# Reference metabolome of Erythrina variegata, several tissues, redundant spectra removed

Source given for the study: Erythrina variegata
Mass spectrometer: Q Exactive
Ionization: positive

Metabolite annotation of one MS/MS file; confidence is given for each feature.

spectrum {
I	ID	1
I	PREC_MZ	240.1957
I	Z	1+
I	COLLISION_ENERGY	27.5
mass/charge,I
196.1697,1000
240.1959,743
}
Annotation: Composition C14H26NO2+; not identified further. (p = 0.98).
Peak assignments: 196.1697: C12H22NO+ (C2H4O lost) | 240.1959: precursor

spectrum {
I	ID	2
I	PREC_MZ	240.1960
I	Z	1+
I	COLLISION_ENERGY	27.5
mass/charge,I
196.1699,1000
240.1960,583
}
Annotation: Composition C14H26NO2+; not identified further. (p = 0.98).
Peak assignments: 196.1699: C12H22NO+ (C2H4O lost) | 240.1960: precursor

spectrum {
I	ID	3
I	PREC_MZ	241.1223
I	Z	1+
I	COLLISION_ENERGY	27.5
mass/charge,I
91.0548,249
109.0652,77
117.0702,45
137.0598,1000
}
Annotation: Composition C16H17O2+; not identified further. (p = 1.00).
Peak assignments: 91.0548: C7H7+ | 109.0652: C7H9O+ | 117.0702: C9H9+ | 137.0598: C8H9O2+

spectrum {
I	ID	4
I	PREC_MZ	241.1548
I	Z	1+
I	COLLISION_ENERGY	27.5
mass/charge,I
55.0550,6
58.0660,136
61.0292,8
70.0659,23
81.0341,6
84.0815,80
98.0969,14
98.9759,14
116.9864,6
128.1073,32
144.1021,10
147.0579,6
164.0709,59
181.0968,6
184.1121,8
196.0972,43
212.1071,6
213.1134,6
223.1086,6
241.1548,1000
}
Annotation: Composition C12H21N2O3+; not identified further. Class: Carboxylic acids and derivatives. (p = 1.00).
Ranked candidates: N,N-dimethyl-prolyl-proline, C[N+]1(C)CCCC1C(=O)N1CCCC1C(=O)O as [M]+ (30%) | CN(C)CCC=CC(=O)N1CCCC1C(=O)O as [M+H]+ (in silico) (3%) | something else (67%)
Peak assignments: 55.0550: C4H7+ | 58.0660: C3H8N+ | 61.0292: C2H5O2+ | 70.0659: C4H8N+ | 81.0341: C5H5O+ | 84.0815: C5H10N+ | 98.0969: C6H12N+ | 128.1073: C7H14NO+ | 144.1021: C7H14NO2+ (C5H7NO lost) | 164.0709: C9H10NO2+ (C3H11NO lost) | 181.0968: C9H13N2O2+ (C3H8O lost) | 196.0972: C10H14NO3+ (C2H7N lost) | 241.1548: precursor

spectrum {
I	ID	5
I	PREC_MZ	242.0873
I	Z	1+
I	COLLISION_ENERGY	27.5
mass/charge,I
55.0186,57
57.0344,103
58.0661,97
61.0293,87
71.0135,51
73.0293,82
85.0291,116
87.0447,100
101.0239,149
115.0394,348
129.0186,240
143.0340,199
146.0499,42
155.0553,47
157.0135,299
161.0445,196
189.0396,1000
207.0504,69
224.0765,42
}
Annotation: C7H16NO8+; most likely C7H12O8 as [M+NH4]+. No structure assigned. (p = 0.98).
Peak assignments: 55.0186: C3H3O+ | 57.0344: C3H5O+ | 61.0293: C2H5O2+ | 71.0135: C3H3O2+ | 73.0293: C3H5O2+ | 85.0291: C4H5O2+ | 87.0447: C4H7O2+ | 101.0239: C4H5O3+ | 115.0394: C5H7O3+ | 129.0186: C5H5O4+ | 143.0340: C6H7O4+ (CH9NO4 lost) | 155.0553: C4H11O6+ (C3H5NO2 lost) | 157.0135: C6H5O5+ (CH11NO3 lost) | 161.0445: C6H9O5+ (CH7NO3 lost) | 189.0396: C7H9O6+ (2 H2O + NH3 lost) | 207.0504: C7H11O7+ (H2O + NH3 lost) | 224.0765: C7H14NO7+ (H2O lost)

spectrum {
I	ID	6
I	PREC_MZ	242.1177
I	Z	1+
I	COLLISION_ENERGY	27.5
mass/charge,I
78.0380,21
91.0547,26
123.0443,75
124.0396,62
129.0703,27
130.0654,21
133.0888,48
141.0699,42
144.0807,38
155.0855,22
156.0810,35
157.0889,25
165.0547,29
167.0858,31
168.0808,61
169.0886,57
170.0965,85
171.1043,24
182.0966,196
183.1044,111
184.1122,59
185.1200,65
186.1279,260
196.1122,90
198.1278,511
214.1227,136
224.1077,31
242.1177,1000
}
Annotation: Composition C15H16NO2+; not identified further. (p = 0.97).
Peak assignments: 91.0547: C7H7+ | 123.0443: C7H7O2+ | 124.0396: C6H6NO2+ | 129.0703: C10H9+ | 130.0654: C9H8N+ | 141.0699: C11H9+ | 144.0807: C10H10N+ (C5H6O2 lost) | 155.0855: C12H11+ (C3H5NO2 lost) | 156.0810: C11H10N+ (C4H6O2 lost) | 167.0858: C13H11+ (C2H5NO2 lost) | 168.0808: C12H10N+ (C3H6O2 lost) | 169.0886: C12H11N+• | 170.0965: C12H12N+ (C3H4O2 lost) | 182.0966: C13H12N+ (C2H4O2 lost) | 183.1044: C13H13N+• | 184.1122: C13H14N+ (C2H2O2 lost) | 185.1200: C13H15N+• | 186.1279: C13H16N+ (C2O2 lost) | 196.1122: C14H14N+ (CH2O2 lost) | 198.1278: C14H16N+ (CO2 lost) | 214.1227: C14H16NO+ (CO lost) | 224.1077: C15H14NO+ (H2O lost) | 242.1177: precursor

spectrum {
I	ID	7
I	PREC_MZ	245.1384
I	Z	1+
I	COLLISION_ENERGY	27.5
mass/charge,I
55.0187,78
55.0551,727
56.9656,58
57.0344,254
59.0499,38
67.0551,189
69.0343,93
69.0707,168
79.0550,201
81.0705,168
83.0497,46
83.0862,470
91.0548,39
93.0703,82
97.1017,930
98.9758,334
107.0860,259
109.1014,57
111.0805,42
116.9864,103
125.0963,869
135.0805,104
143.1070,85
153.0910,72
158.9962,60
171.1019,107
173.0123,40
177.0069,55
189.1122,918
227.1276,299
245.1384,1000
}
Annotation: Composition C12H21O5+; not identified further. (p = 1.00).
Peak assignments: 55.0187: C3H3O+ | 55.0551: C4H7+ | 57.0344: C3H5O+ | 59.0499: C3H7O+ | 67.0551: C5H7+ | 69.0343: C4H5O+ | 69.0707: C5H9+ | 79.0550: C6H7+ | 81.0705: C6H9+ | 83.0497: C5H7O+ | 83.0862: C6H11+ | 91.0548: C7H7+ | 93.0703: C7H9+ | 97.1017: C7H13+ | 107.0860: C8H11+ | 109.1014: C8H13+ | 111.0805: C7H11O+ | 125.0963: C8H13O+ | 135.0805: C9H11O+ | 143.1070: C8H15O2+ | 153.0910: C9H13O2+ (C3H8O3 lost) | 171.1019: C9H15O3+ (C3H6O2 lost) | 189.1122: C9H17O4+ (C3H4O lost) | 227.1276: C12H19O4+ (H2O lost) | 245.1384: precursor

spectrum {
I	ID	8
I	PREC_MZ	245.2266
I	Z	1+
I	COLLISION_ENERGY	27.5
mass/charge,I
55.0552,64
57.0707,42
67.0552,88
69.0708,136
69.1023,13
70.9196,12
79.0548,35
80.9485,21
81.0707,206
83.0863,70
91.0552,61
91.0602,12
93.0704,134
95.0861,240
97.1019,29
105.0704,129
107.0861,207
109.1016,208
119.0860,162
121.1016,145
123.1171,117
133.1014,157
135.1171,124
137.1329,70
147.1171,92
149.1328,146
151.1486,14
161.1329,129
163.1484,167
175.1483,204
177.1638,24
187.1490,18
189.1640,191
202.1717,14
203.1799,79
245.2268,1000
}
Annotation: Composition C18H29+; not identified further. (p = 1.00).
Peak assignments: 55.0552: C4H7+ | 57.0707: C4H9+ | 67.0552: C5H7+ | 69.0708: C5H9+ | 79.0548: C6H7+ | 81.0707: C6H9+ | 83.0863: C6H11+ | 91.0552: C7H7+ | 93.0704: C7H9+ | 95.0861: C7H11+ | 97.1019: C7H13+ | 105.0704: C8H9+ | 107.0861: C8H11+ | 109.1016: C8H13+ | 119.0860: C9H11+ | 121.1016: C9H13+ | 123.1171: C9H15+ | 133.1014: C10H13+ | 135.1171: C10H15+ | 137.1329: C10H17+ | 147.1171: C11H15+ (C7H14 lost) | 149.1328: C11H17+ (C7H12 lost) | 151.1486: C11H19+ (C7H10 lost) | 161.1329: C12H17+ (C6H12 lost) | 163.1484: C12H19+ (C6H10 lost) | 175.1483: C13H19+ (C5H10 lost) | 177.1638: C13H21+ (C5H8 lost) | 187.1490: C14H19+ (C4H10 lost) | 189.1640: C14H21+ (C4H8 lost) | 203.1799: C15H23+ (C3H6 lost) | 245.2268: precursor

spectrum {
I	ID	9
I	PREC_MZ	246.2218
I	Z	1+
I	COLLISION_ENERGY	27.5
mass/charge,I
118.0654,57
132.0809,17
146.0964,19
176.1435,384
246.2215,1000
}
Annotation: Composition C17H28N+; not identified further. (p = 0.99).
Peak assignments: 118.0654: C8H8N+ | 132.0809: C9H10N+ | 146.0964: C10H12N+ | 176.1435: C12H18N+ (C5H10 lost) | 246.2215: precursor

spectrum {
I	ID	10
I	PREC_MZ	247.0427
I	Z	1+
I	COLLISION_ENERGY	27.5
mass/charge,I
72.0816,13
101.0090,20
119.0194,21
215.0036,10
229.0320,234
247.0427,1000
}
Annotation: C7H12NaO8+; most likely C7H12O8 as [M+Na]+. No structure assigned. (p = 0.99).
Ranked candidates for C7H12O8 [M+Na]+: 2,3,4,5,6-pentahydroxy-7-oxoheptanoic acid, O=CC(O)C(O)C(O)C(O)C(O)C(=O)O (8%) | 2,3-dihydroxy-3-(3,4,5-trihydroxyoxolan-2-yl)propanoic acid, O=C(O)C(O)C(O)C1OC(O)C(O)C1O (5%) | something else (87%)
Peak assignments: 229.0320: C7H10NaO7+ (H2O lost) | 247.0427: precursor

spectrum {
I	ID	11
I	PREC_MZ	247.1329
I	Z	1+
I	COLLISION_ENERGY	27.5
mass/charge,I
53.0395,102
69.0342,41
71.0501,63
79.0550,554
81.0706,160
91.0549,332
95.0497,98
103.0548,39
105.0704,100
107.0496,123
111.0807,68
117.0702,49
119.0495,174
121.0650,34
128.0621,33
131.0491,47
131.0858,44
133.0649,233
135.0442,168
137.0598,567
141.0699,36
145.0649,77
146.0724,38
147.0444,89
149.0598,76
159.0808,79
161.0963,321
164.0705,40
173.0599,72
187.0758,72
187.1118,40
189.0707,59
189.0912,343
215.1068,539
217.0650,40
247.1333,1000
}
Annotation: Composition C15H19O3+; not identified further. (p = 0.98).
Peak assignments: 53.0395: C4H5+ | 69.0342: C4H5O+ | 71.0501: C4H7O+ | 79.0550: C6H7+ | 81.0706: C6H9+ | 91.0549: C7H7+ | 95.0497: C6H7O+ | 103.0548: C8H7+ | 105.0704: C8H9+ | 107.0496: C7H7O+ | 111.0807: C7H11O+ | 117.0702: C9H9+ | 119.0495: C8H7O+ | 121.0650: C8H9O+ | 131.0491: C9H7O+ | 131.0858: C10H11+ | 133.0649: C9H9O+ | 135.0442: C8H7O2+ | 137.0598: C8H9O2+ | 141.0699: C11H9+ | 145.0649: C10H9O+ | 147.0444: C9H7O2+ | 149.0598: C9H9O2+ (C6H10O lost) | 159.0808: C11H11O+ (C4H8O2 lost) | 161.0963: C11H13O+ (C4H6O2 lost) | 173.0599: C11H9O2+ (C4H10O lost) | 187.0758: C12H11O2+ (C3H8O lost) | 187.1118: C13H15O+ (C2H4O2 lost) | 189.0912: C12H13O2+ (C3H6O lost) | 215.1068: C14H15O2+ (CH4O lost) | 247.1333: precursor

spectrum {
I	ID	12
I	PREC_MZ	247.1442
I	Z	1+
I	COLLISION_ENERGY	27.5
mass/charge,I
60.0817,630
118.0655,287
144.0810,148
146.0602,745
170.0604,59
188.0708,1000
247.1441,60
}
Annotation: Neutral formula C14H18N2O2 ([M+H]+); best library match Hypaphorine, SMILES C[N+](C)(C)C(Cc1c[nH]c2ccccc12)C(=O)[O-]. Compound class: Organic acids and derivatives / Carboxylic acids and derivatives.
Peak assignments: 60.0817: C3H10N+ protonated trimethylamine | 118.0655: C8H8N+ (piece *c1c[nH]c2ccccc12) | 144.0810: C10H10N+ | 146.0602: C9H8NO+ | 170.0604: C11H8NO+ (C3H11NO lost) | 188.0708: C11H10NO2+ (C3H9N lost) | 247.1441: precursor

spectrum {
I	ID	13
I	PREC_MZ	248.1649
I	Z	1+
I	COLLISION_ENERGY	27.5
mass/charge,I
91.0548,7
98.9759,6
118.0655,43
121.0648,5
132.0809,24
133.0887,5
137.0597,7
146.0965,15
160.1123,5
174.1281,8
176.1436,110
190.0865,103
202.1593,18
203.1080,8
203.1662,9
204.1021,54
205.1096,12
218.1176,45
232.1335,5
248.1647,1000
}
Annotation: C15H22NO2+; most likely C15H21NO2 as [M+H]+. No structure assigned. (p = 0.94).
Peak assignments: 91.0548: C7H7+ | 118.0655: C8H8N+ | 121.0648: C8H9O+ | 132.0809: C9H10N+ | 137.0597: C8H9O2+ | 146.0965: C10H12N+ | 160.1123: C11H14N+ (C4H8O2 lost) | 174.1281: C12H16N+ (C3H6O2 lost) | 176.1436: C12H18N+ (C3H4O2 lost) | 190.0865: C11H12NO2+ (C4H10 lost) | 202.1593: C14H20N+ (CH2O2 lost) | 204.1021: C12H14NO2+ (C3H8 lost) | 205.1096: C12H15NO2+• | 218.1176: C13H16NO2+ (C2H6 lost) | 232.1335: C14H18NO2+ (CH4 lost) | 248.1647: precursor

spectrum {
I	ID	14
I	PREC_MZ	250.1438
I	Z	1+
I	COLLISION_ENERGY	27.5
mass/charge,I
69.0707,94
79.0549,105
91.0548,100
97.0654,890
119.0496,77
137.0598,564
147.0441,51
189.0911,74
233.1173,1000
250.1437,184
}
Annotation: Composition C14H20NO3+; not identified further. (p = 1.00).
Peak assignments: 69.0707: C5H9+ | 79.0549: C6H7+ | 91.0548: C7H7+ | 97.0654: C6H9O+ | 119.0496: C8H7O+ | 137.0598: C8H9O2+ | 147.0441: C9H7O2+ | 189.0911: C12H13O2+ (C2H7NO lost) | 233.1173: C14H17O3+ (NH3 lost) | 250.1437: precursor

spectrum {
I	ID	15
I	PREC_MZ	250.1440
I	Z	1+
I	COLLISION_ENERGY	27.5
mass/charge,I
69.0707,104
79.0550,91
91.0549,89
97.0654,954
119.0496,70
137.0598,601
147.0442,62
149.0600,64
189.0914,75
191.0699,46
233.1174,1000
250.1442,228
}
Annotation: Composition C14H20NO3+; not identified further. (p = 1.00).
Peak assignments: 69.0707: C5H9+ | 79.0550: C6H7+ | 91.0549: C7H7+ | 97.0654: C6H9O+ | 119.0496: C8H7O+ | 137.0598: C8H9O2+ | 147.0442: C9H7O2+ | 149.0600: C9H9O2+ | 189.0914: C12H13O2+ (C2H7NO lost) | 191.0699: C11H11O3+ (C3H9N lost) | 233.1174: C14H17O3+ (NH3 lost) | 250.1442: precursor

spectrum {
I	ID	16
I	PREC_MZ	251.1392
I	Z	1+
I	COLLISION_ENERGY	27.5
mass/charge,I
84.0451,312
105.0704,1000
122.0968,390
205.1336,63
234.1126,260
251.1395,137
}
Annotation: C13H19N2O3+; most likely C13H18N2O3 as [M+H]+. No structure assigned. Class: Carboxylic acids and derivatives. (p = 0.99).
Ranked candidates for C13H18N2O3 [M+H]+: 2-amino-5-oxo-5-(2-phenylethylamino)pentanoic acid, NC(CCC(=O)NCCc1ccccc1)C(=O)O (in silico) (23%) | something else (77%)
Peak assignments: 84.0451: C4H6NO+ | 105.0704: C8H9+ | 122.0968: C8H12N+ | 205.1336: C12H17N2O+ (CH2O2 lost) | 234.1126: C13H16NO3+ (NH3 lost) | 251.1395: precursor

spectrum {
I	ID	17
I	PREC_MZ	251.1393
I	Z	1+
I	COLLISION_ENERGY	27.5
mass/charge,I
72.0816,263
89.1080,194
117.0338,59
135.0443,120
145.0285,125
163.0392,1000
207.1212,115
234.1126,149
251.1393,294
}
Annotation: [M+H]+, C13H18N2O3, NCCCCNC(=O)C=Cc1ccc(O)c(O)c1, Caffeoyl putrescin [level 2].
Peak assignments: 72.0816: C4H10N+ (piece *CCCCN) | 89.1080: C4H13N2+ (piece *NCCCCN) | 117.0338: C8H5O+ | 135.0443: C8H7O2+ (piece *C=Cc1ccc(O)c(O)c1) | 163.0392: C9H7O3+ caffeoyl acylium | 234.1126: C13H16NO3+ (NH3 lost) | 251.1393: precursor

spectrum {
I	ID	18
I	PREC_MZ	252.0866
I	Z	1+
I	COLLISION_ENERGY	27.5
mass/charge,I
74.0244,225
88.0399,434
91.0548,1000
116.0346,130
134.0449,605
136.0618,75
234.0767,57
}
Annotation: Neutral formula C12H13NO5 ([M+H]+); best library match Phenylacetylaspartic acid, SMILES O=C(O)CC(NC(=O)Cc1ccccc1)C(=O)O. Stereochemistry is not determined.
Peak assignments: 74.0244: C2H4NO2+ | 88.0399: C3H6NO2+ | 91.0548: C7H7+ benzyl/tropylium | 116.0346: C4H6NO3+ | 134.0449: C4H8NO4+ (piece *NC(CC(=O)O)C(=O)O) | 234.0767: C12H12NO4+ (H2O lost)
